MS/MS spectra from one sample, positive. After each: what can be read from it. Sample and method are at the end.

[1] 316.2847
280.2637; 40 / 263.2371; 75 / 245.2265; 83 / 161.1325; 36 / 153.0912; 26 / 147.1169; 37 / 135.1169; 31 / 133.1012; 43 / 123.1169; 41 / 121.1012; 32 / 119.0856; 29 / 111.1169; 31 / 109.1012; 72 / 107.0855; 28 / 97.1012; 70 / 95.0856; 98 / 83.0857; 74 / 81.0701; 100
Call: The ion is C18H38NO3+. Eluted at 568 s.
Annotated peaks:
280.2637 C18H34NO+
263.2371 C18H31O+
245.2265 C18H29+
161.1325 C12H17+
153.0912 C9H13O2+
147.1169 C11H15+
135.1169 C10H15+
133.1012 C10H13+
123.1169 C9H15+
119.0856 C9H11+
111.1169 C8H15+
109.1012 C8H13+
107.0855 C8H11+
97.1012 C7H13+
95.0856 C7H11+
83.0857 C6H11+
81.0701 C6H9+

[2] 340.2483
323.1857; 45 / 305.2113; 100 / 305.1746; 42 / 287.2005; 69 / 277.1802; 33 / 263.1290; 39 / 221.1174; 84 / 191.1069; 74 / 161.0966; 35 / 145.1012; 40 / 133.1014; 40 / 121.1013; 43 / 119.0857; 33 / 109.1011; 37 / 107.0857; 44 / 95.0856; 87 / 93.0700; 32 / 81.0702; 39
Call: Ion C19H34NO4+, likely [M+NH4]+ of C19H30O4; structure open. Eluted at 570 s.
Annotated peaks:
305.2113 C19H29O3+
287.2005 C19H27O2+
277.1802 C17H25O3+
161.0966 C11H13O+
145.1012 C11H13+
133.1014 C10H13+
119.0857 C9H11+
109.1011 C8H13+
107.0857 C8H11+
95.0856 C7H11+
93.0700 C7H9+
81.0702 C6H9+

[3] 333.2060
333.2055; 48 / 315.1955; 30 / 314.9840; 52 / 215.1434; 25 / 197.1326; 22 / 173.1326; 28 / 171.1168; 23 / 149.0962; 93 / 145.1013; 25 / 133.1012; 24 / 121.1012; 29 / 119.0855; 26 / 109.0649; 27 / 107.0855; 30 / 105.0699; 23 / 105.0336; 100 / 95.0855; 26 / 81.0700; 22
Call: The ion is C20H29O4+. Eluted at 573 s.
Annotated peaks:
333.2055 precursor
315.1955 C20H27O3+
215.1434 C15H19O+
197.1326 C15H17+
173.1326 C13H17+
171.1168 C13H15+
149.0962 C10H13O+
145.1013 C11H13+
133.1012 C10H13+
119.0855 C9H11+
109.0649 C7H9O+
107.0855 C8H11+
105.0699 C8H9+
105.0336 C7H5O+
95.0855 C7H11+
81.0700 C6H9+

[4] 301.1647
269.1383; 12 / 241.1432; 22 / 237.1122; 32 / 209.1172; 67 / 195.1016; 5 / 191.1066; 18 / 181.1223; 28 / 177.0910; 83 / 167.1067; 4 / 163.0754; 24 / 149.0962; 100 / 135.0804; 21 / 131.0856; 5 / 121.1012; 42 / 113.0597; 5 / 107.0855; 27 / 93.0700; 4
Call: Ion C15H25O6+, likely [M+H]+ of C15H24O6; structure open. Eluted at 573 s.
Annotated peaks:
269.1383 C14H21O5+
241.1432 C13H21O4+
237.1122 C13H17O4+
209.1172 C12H17O3+
195.1016 C11H15O3+
191.1066 C12H15O2+
181.1223 C11H17O2+
167.1067 C10H15O2+
163.0754 C10H11O2+
149.0962 C10H13O+
135.0804 C9H11O+
131.0856 C10H11+
113.0597 C6H9O2+
107.0855 C8H11+

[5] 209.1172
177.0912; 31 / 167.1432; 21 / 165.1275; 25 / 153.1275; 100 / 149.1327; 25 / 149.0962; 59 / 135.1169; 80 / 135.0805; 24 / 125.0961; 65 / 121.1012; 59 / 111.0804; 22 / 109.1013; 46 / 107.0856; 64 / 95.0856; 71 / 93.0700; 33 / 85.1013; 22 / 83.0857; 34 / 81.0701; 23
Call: The ion is C12H17O3+. Eluted at 574 s.
Annotated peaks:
177.0912 C11H13O2+
165.1275 C11H17O+
153.1275 C10H17O+
149.0962 C10H13O+
135.1169 C10H15+
135.0805 C9H11O+
125.0961 C8H13O+
111.0804 C7H11O+
109.1013 C8H13+
107.0856 C8H11+
95.0856 C7H11+
93.0700 C7H9+
85.1013 C6H13+
83.0857 C6H11+
81.0701 C6H9+

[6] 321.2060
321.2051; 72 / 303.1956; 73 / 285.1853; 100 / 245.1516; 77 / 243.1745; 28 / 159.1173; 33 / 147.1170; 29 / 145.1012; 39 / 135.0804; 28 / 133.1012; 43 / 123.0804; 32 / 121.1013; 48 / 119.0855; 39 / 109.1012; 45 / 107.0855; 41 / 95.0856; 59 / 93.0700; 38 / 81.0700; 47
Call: The ion is C19H29O4+. Eluted at 575 s.
Annotated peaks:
321.2051 precursor
303.1956 C19H27O3+
285.1853 C19H25O2+
243.1745 C17H23O+
159.1173 C12H15+
147.1170 C11H15+
145.1012 C11H13+
135.0804 C9H11O+
133.1012 C10H13+
123.0804 C8H11O+
119.0855 C9H11+
109.1012 C8H13+
107.0855 C8H11+
95.0856 C7H11+
93.0700 C7H9+
81.0700 C6H9+

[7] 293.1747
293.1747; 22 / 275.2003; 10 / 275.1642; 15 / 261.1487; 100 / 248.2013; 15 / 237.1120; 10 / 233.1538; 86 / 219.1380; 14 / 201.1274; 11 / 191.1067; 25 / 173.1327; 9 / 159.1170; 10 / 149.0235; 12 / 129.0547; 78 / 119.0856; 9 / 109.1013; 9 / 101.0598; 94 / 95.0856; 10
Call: The ion is C17H25O4+. Eluted at 579 s.
Annotated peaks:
293.1747 precursor
275.1642 C17H23O3+
261.1487 C16H21O3+
237.1120 C13H17O4+
233.1538 C15H21O2+
219.1380 C14H19O2+
201.1274 C14H17O+
191.1067 C12H15O2+
173.1327 C13H17+
159.1170 C12H15+
149.0235 C8H5O3+
129.0547 C6H9O3+
119.0856 C9H11+
109.1013 C8H13+
101.0598 C5H9O2+
95.0856 C7H11+

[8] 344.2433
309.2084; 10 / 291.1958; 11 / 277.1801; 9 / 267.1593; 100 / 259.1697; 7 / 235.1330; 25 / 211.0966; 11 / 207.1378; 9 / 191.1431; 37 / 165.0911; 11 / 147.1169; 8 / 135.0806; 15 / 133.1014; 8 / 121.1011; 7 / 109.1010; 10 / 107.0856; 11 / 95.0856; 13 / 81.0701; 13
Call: The ion is C18H34NO5+. Another ion of the same compound would help confirm this. Eluted at 580 s.
Annotated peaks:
291.1958 C18H27O3+
277.1801 C17H25O3+
267.1593 C15H23O4+
259.1697 C17H23O2+
165.0911 C10H13O2+
147.1169 C11H15+
135.0806 C9H11O+
133.1014 C10H13+
109.1010 C8H13+
107.0856 C8H11+
95.0856 C7H11+
81.0701 C6H9+

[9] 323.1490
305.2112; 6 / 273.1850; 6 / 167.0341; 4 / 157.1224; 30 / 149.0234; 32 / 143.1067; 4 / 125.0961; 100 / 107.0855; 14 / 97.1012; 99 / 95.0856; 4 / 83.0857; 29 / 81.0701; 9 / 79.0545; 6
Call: Ion C17H23O6+, likely [M+H]+ of C17H22O6; structure open. Eluted at 581 s.
Annotated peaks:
157.1224 C9H17O2+
149.0234 C8H5O3+
125.0961 C8H13O+
107.0855 C8H11+
97.1012 C7H13+
95.0856 C7H11+
83.0857 C6H11+
81.0701 C6H9+
79.0545 C6H7+

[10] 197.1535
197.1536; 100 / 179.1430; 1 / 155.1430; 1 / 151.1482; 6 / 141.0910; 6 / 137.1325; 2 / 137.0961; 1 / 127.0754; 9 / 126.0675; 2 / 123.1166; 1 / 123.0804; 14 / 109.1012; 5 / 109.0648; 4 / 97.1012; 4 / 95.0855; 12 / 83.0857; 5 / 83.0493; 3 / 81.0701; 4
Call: The ion is C12H21O2+. Eluted at 582 s.
Annotated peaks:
197.1536 precursor
179.1430 C12H19O+
155.1430 C10H19O+
151.1482 C11H19+
141.0910 C8H13O2+
137.1325 C10H17+
137.0961 C9H13O+
127.0754 C7H11O2+
123.1166 C9H15+
123.0804 C8H11O+
109.1012 C8H13+
109.0648 C7H9O+
97.1012 C7H13+
95.0855 C7H11+
83.0857 C6H11+
83.0493 C5H7O+
81.0701 C6H9+

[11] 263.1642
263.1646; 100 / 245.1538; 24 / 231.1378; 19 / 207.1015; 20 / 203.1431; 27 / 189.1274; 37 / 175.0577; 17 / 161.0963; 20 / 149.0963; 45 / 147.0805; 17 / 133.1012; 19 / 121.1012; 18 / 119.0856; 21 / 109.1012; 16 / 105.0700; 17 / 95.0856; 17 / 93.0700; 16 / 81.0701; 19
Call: The ion is C16H23O3+. Eluted at 582 s.
Annotated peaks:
263.1646 precursor
245.1538 C16H21O2+
231.1378 C15H19O2+
207.1015 C12H15O3+
203.1431 C14H19O+
189.1274 C13H17O+
161.0963 C11H13O+
149.0963 C10H13O+
147.0805 C10H11O+
133.1012 C10H13+
119.0856 C9H11+
109.1012 C8H13+
105.0700 C8H9+
95.0856 C7H11+
93.0700 C7H9+
81.0701 C6H9+

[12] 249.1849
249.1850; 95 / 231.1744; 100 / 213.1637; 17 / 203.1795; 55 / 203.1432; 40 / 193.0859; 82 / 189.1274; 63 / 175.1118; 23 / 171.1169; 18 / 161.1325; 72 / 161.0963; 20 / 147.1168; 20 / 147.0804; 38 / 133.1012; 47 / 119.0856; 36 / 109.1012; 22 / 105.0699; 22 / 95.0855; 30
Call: The ion is C16H25O2+. Eluted at 583 s.
Annotated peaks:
249.1850 precursor
231.1744 C16H23O+
213.1637 C16H21+
203.1795 C15H23+
203.1432 C14H19O+
189.1274 C13H17O+
175.1118 C12H15O+
171.1169 C13H15+
161.1325 C12H17+
161.0963 C11H13O+
147.1168 C11H15+
147.0804 C10H11O+
133.1012 C10H13+
119.0856 C9H11+
109.1012 C8H13+
105.0699 C8H9+
95.0855 C7H11+

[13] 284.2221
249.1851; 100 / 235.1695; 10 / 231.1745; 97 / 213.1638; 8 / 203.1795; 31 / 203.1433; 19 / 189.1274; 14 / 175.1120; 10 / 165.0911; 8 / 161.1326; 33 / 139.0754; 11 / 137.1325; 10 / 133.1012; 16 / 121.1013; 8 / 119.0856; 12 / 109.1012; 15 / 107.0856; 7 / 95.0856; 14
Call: Ion C16H30NO3+, likely [M+NH4]+ of C16H26O3; structure open. Eluted at 583 s.
Annotated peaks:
249.1851 C16H25O2+
235.1695 C15H23O2+
231.1745 C16H23O+
213.1638 C16H21+
203.1795 C15H23+
203.1433 C14H19O+
189.1274 C13H17O+
139.0754 C8H11O2+
137.1325 C10H17+
133.1012 C10H13+
119.0856 C9H11+
109.1012 C8H13+
107.0856 C8H11+
95.0856 C7H11+

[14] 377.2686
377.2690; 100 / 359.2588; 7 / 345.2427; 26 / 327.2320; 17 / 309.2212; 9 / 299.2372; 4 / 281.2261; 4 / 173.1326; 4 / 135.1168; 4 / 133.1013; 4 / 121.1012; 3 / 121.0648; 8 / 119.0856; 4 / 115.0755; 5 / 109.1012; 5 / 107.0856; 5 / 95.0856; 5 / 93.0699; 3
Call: The ion is C23H37O4+. Eluted at 584 s.
Annotated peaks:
377.2690 precursor
359.2588 C23H35O3+
345.2427 C22H33O3+
327.2320 C22H31O2+
309.2212 C22H29O+
299.2372 C21H31O+
281.2261 C21H29+
173.1326 C13H17+
135.1168 C10H15+
133.1013 C10H13+
121.0648 C8H9O+
119.0856 C9H11+
115.0755 C6H11O2+
109.1012 C8H13+
107.0856 C8H11+
95.0856 C7H11+
93.0699 C7H9+

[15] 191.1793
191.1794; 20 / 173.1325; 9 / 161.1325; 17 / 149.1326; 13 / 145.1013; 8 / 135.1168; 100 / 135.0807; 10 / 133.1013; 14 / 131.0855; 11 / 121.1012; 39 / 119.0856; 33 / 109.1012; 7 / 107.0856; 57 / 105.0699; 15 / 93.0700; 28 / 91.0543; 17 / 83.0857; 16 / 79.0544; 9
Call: The ion is C14H23+. May be an in-source fragment. Eluted at 585 s.
Annotated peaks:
191.1794 precursor
161.1325 C12H17+
149.1326 C11H17+
135.1168 C10H15+
133.1013 C10H13+
119.0856 C9H11+
109.1012 C8H13+
107.0856 C8H11+
105.0699 C8H9+
93.0700 C7H9+
91.0543 C7H7+
83.0857 C6H11+
79.0544 C6H7+

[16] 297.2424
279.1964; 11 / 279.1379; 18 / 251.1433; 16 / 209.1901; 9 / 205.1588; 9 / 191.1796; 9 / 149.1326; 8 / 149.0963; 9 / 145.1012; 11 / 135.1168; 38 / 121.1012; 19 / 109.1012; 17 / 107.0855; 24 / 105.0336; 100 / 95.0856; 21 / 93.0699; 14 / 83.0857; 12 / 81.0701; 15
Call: The ion is C18H33O3+. Eluted at 585 s.
Annotated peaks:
209.1901 C14H25O+
191.1796 C14H23+
149.1326 C11H17+
149.0963 C10H13O+
145.1012 C11H13+
135.1168 C10H15+
109.1012 C8H13+
107.0855 C8H11+
105.0336 C7H5O+
95.0856 C7H11+
93.0699 C7H9+
83.0857 C6H11+
81.0701 C6H9+

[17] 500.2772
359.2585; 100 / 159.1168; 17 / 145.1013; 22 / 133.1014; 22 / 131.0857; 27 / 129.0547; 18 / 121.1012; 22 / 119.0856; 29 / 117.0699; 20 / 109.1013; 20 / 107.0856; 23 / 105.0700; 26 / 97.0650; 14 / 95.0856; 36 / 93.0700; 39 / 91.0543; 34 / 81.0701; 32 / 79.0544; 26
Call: Level 3: LPE 20:5 | C25H42NO7P | [M+H]+. Double-bond position and branching are not determined. Eluted at 586 s.
Annotated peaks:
359.2585 C23H35O3+
159.1168 C12H15+
145.1013 C11H13+
133.1014 C10H13+
131.0857 C10H11+
129.0547 C6H9O3+
119.0856 C9H11+
117.0699 C9H9+
109.1013 C8H13+
107.0856 C8H11+
105.0700 C8H9+
97.0650 C6H9O+
95.0856 C7H11+
93.0700 C7H9+
91.0543 C7H7+
81.0701 C6H9+
79.0544 C6H7+

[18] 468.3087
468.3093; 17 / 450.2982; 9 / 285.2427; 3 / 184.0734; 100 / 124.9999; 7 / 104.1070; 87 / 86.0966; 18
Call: lysophosphatidylcholine; LPC 14:0; C22H46NO7P; [M+H]+. Eluted at 587 s.
Annotated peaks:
468.3093 precursor
450.2982 C22H45NO6P+
184.0734 C5H15NO4P+
124.9999 C2H6O4P+
104.1070 C5H14NO+
86.0966 C5H12N+

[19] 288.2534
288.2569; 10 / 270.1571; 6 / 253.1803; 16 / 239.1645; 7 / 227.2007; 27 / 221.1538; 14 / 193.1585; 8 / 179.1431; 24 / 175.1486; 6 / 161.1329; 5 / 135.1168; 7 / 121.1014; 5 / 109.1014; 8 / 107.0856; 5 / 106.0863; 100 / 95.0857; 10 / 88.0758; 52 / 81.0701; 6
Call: C16H33NO3, [M+H]+: Lauryl diethanolamide or an isomer (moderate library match). CCCCCCCCCCCC(=O)N(CCO)CCO The spectrum does not place double bonds or branches. (Lipids and lipid-like molecules / Fatty Acyls). Eluted at 589 s.
Annotated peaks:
288.2569 precursor
227.2007 C14H27O2+
109.1014 C8H13+
106.0863 C4H12NO2+
95.0857 C7H11+
88.0758 C4H10NO+
81.0701 C6H9+

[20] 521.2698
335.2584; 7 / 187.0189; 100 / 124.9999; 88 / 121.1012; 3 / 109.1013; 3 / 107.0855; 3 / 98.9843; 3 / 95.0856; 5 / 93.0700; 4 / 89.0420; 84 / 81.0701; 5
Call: Not annotated. Eluted at 589 s.

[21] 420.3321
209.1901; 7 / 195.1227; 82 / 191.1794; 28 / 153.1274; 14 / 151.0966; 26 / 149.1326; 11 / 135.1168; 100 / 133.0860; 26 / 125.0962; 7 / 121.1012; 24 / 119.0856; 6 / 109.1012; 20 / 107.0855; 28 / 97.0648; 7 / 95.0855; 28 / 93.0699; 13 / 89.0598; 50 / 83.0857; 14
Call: Ion C22H46NO6+, likely [M+NH4]+ of C22H42O6; structure open. Eluted at 589 s.
Annotated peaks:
209.1901 C14H25O+
195.1227 C8H19O5+
191.1794 C14H23+
153.1274 C10H17O+
151.0966 C6H15O4+
149.1326 C11H17+
135.1168 C10H15+
125.0962 C8H13O+
119.0856 C9H11+
109.1012 C8H13+
107.0855 C8H11+
97.0648 C6H9O+
95.0855 C7H11+
93.0699 C7H9+
83.0857 C6H11+

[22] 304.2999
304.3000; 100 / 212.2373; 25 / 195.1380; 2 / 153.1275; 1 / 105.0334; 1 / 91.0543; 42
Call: [M]+ of C21H38N: Benzododecinium, CCCCCCCCCCCC[N+](C)(C)Cc1ccccc1, or an isomer much like it. Class: Benzene and substituted derivatives. Eluted at 592 s.
Annotated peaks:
304.3000 precursor
212.2373 C14H30N+
91.0543 C7H7+
Ranked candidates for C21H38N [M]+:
Benzododecinium, CCCCCCCCCCCC[N+](C)(C)Cc1ccccc1 0.96
not listed 0.04

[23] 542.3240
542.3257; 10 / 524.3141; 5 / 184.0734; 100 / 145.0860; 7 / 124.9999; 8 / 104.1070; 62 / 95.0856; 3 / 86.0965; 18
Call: Lipid: LPC 20:5 (C28H48NO7P, [M+H]+). Eluted at 592 s.
Annotated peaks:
542.3257 precursor
524.3141 C28H47NO6P+
184.0734 C5H15NO4P+
145.0860 C7H13O3+
124.9999 C2H6O4P+
104.1070 C5H14NO+
86.0965 C5H12N+

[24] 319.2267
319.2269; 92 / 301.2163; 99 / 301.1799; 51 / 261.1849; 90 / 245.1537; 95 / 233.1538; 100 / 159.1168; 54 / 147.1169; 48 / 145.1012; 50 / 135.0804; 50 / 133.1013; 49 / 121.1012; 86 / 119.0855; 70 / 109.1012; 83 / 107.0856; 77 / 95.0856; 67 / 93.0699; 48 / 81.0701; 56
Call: The ion is C20H31O3+. Eluted at 599 s.
Annotated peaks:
319.2269 precursor
301.2163 C20H29O2+
261.1849 C17H25O2+
245.1537 C16H21O2+
233.1538 C15H21O2+
159.1168 C12H15+
147.1169 C11H15+
145.1012 C11H13+
135.0804 C9H11O+
133.1013 C10H13+
119.0855 C9H11+
109.1012 C8H13+
107.0856 C8H11+
95.0856 C7H11+
93.0699 C7H9+
81.0701 C6H9+

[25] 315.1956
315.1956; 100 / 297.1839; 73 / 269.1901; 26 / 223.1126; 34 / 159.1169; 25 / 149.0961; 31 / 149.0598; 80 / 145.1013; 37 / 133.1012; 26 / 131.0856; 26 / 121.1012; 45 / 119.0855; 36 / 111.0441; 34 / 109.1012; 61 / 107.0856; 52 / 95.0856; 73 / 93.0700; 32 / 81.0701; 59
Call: The ion is C20H27O3+. Eluted at 601 s.
Annotated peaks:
315.1956 precursor
269.1901 C19H25O+
159.1169 C12H15+
149.0961 C10H13O+
149.0598 C9H9O2+
145.1013 C11H13+
133.1012 C10H13+
131.0856 C10H11+
119.0855 C9H11+
111.0441 C6H7O2+
109.1012 C8H13+
107.0856 C8H11+
95.0856 C7H11+
93.0700 C7H9+
81.0701 C6H9+

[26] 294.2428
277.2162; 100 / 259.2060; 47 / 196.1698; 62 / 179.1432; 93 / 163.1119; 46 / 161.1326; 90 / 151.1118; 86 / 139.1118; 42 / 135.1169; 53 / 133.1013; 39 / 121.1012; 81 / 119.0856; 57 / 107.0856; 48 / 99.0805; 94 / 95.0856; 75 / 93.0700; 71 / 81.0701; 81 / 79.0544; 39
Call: The ion is C18H32NO2+. Eluted at 602 s.
Annotated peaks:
277.2162 C18H29O2+
259.2060 C18H27O+
196.1698 C12H22NO+
179.1432 C12H19O+
163.1119 C11H15O+
161.1326 C12H17+
151.1118 C10H15O+
139.1118 C9H15O+
135.1169 C10H15+
133.1013 C10H13+
119.0856 C9H11+
107.0856 C8H11+
99.0805 C6H11O+
95.0856 C7H11+
93.0700 C7H9+
81.0701 C6H9+
79.0544 C6H7+

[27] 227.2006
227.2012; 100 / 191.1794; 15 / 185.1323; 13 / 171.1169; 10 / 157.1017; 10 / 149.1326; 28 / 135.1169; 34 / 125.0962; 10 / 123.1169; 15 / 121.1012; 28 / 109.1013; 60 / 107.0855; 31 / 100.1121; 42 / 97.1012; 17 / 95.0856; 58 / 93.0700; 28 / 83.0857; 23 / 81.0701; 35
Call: Ion C14H27O2+, likely [M+H]+ of C14H26O2; structure open. Eluted at 603 s.
Annotated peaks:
227.2012 precursor
191.1794 C14H23+
149.1326 C11H17+
125.0962 C8H13O+
123.1169 C9H15+
109.1013 C8H13+
107.0855 C8H11+
97.1012 C7H13+
95.0856 C7H11+
93.0700 C7H9+
83.0857 C6H11+
81.0701 C6H9+

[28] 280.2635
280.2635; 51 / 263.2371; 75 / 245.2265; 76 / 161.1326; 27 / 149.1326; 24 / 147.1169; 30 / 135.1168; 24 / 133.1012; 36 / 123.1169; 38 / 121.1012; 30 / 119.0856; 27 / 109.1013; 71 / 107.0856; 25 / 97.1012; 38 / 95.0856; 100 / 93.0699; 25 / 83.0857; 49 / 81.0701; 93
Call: The ion is C18H34NO+. Class: Fatty Acyls. Eluted at 604 s.
Annotated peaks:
280.2635 precursor
263.2371 C18H31O+
245.2265 C18H29+
149.1326 C11H17+
147.1169 C11H15+
135.1168 C10H15+
133.1012 C10H13+
123.1169 C9H15+
119.0856 C9H11+
109.1013 C8H13+
107.0856 C8H11+
97.1012 C7H13+
95.0856 C7H11+
93.0699 C7H9+
83.0857 C6H11+
81.0701 C6H9+

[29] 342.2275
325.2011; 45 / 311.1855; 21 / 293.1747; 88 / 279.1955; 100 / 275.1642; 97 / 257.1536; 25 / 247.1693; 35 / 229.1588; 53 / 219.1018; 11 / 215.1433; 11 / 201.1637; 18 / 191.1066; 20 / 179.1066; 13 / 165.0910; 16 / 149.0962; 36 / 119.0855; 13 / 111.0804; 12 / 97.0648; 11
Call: Ion C18H32NO5+, likely [M+NH4]+ of C18H28O5; structure open. Eluted at 605 s.
Annotated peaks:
325.2011 C18H29O5+
311.1855 C17H27O5+
293.1747 C17H25O4+
279.1955 C17H27O3+
275.1642 C17H23O3+
257.1536 C17H21O2+
247.1693 C16H23O2+
229.1588 C16H21O+
215.1433 C15H19O+
201.1637 C15H21+
179.1066 C11H15O2+
165.0910 C10H13O2+
149.0962 C10H13O+
119.0855 C9H11+
111.0804 C7H11O+
97.0648 C6H9O+

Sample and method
Source given for the study: environmental samples
Acquired on: Q Exactive
Preparation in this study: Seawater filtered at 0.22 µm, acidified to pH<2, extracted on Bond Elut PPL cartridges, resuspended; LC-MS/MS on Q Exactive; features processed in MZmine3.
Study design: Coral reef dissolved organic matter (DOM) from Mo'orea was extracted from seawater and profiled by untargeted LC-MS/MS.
Setting: coral reef, Mo'orea
Material: seawater DOM (PPL extract)
Method: Q Exactive LC-MS/MS, PPL extract
Title: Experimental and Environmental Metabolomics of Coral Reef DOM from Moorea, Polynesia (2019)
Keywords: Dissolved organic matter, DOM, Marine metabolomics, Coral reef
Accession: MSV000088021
